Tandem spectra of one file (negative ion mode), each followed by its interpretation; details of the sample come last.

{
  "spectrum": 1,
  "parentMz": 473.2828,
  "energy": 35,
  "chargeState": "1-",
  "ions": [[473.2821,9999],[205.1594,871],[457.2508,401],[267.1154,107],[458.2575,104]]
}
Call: Likely formula C28H43O4P ([M-H]-, ion C28H42O4P-). Observed at 0.9 min.
Possible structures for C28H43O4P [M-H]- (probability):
bis(2,4-ditert-butylphenyl) hydrogen phosphate, CC(C)(C)c1ccc(OP(=O)(O)Oc2ccc(C(C)(C)C)cc2C(C)(C)C)c(C(C)(C)C)c1 0.44
bis(3,5-ditert-butyl-4-hydroxyphenyl)phosphinic acid, CC(C)(C)c1cc(P(=O)(O)c2cc(C(C)(C)C)c(O)c(C(C)(C)C)c2)cc(C(C)(C)C)c1O 0.11
bis(3,5-ditert-butylphenyl) hydrogen phosphate, CC(C)(C)c1cc(OP(=O)(O)Oc2cc(C(C)(C)C)cc(C(C)(C)C)c2)cc(C(C)(C)C)c1 0.04
not listed 0.41
Annotated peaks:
m/z 205.1594 C14H21O-
m/z 267.1154 C14H20O3P-
m/z 457.2508 C27H38O4P- (loss of CH4)
m/z 458.2575 C27H39O4P-•
m/z 473.2821 precursor

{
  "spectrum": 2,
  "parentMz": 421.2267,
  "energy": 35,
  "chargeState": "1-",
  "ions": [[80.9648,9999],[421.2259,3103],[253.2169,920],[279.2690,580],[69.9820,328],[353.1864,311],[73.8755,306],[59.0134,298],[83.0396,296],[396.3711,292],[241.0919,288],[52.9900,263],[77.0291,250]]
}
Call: Likely formula C20H38O7S ([M-H]-, ion C20H37O7S-). Observed at 1.0 min.
Possible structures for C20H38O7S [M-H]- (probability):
2-hexadecyl-3-sulfobutanedioic acid, CCCCCCCCCCCCCCCCC(C(=O)O)C(C(=O)O)S(=O)(=O)O 0.16
2,3-bis(2-ethylhexyl)-2-sulfobutanedioic acid, CCCCC(CC)CC(C(=O)O)C(CC(CC)CCCC)(C(=O)O)S(=O)(=O)O 0.10
2,3-dioctyl-2-sulfobutanedioic acid, CCCCCCCCC(C(=O)O)C(CCCCCCCC)(C(=O)O)S(=O)(=O)O 0.05
Docusate, CCCCC(CC)COC(=O)CC(C(=O)OCC(CC)CCCC)S(=O)(=O)O 0.04
2,2-bis(2-ethylhexyl)-3-sulfobutanedioic acid, CCCCC(CC)CC(CC(CC)CCCC)(C(=O)O)C(C(=O)O)S(=O)(=O)O 0.04
not listed 0.61
Annotated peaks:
m/z 80.9648 HO3S-
m/z 253.2169 C16H29O2-
m/z 279.2690 C19H35O-
m/z 421.2259 precursor

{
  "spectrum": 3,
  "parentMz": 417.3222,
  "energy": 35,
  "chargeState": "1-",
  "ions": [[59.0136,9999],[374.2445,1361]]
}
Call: The ion is C23H45O6-. Observed at 1.1 min.
Annotated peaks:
m/z 59.0136 C2H3O2-

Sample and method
Species: Vibrio cholerae
MS platform: Thermo Fusion Orbitrap
Method: hilic neg
Strain: N16961 background
Material: bacterial cells
Sample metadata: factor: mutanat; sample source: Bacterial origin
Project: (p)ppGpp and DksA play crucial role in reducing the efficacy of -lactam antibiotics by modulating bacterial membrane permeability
